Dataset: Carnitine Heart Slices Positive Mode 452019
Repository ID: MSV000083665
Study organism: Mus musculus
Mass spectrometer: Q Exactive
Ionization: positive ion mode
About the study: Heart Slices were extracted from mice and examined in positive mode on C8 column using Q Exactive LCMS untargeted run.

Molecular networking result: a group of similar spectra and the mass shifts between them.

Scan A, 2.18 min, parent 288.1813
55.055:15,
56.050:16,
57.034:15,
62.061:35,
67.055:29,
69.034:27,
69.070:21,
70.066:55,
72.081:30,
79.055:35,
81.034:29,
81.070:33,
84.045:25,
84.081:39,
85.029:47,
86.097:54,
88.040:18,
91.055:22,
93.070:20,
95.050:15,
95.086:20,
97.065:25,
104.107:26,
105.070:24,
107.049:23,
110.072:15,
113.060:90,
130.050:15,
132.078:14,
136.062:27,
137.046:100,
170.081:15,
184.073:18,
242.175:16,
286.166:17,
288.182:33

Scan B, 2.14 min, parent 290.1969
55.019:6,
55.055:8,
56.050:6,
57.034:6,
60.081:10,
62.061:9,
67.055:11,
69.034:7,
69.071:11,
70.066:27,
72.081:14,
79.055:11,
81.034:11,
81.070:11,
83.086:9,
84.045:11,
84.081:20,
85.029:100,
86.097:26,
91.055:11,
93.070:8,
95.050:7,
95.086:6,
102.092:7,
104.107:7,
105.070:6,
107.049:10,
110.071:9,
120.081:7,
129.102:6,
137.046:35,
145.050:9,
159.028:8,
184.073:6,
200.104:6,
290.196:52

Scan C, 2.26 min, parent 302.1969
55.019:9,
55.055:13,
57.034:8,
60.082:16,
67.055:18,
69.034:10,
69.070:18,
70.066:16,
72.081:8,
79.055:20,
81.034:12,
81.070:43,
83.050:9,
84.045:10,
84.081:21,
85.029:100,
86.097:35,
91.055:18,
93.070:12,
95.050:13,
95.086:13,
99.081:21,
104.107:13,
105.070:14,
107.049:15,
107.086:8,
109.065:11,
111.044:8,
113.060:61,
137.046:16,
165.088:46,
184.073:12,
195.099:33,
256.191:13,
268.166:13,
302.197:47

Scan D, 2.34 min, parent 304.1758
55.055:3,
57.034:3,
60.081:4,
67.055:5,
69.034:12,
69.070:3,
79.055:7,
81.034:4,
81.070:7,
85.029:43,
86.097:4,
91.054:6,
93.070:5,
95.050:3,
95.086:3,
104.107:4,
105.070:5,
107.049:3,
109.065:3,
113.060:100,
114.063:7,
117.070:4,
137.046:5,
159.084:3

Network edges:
D = C +O -CH2 (1.979)
C = A +CH2 (14.016)
B = A +H2 (2.016)

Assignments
C: Level 3: CAR 8:1;O | C15H27NO5 | [M+H]+.
D: acylcarnitine; CAR 7:1;O2; C14H25NO6; [M+H]+.
A: acylcarnitine; CAR 7:1;O; C14H25NO5; [M+H]+.
B: acylcarnitine; CAR 7:0;O; C14H27NO5; [M+H]+. The places of the oxygens and of any double bond are not determined.
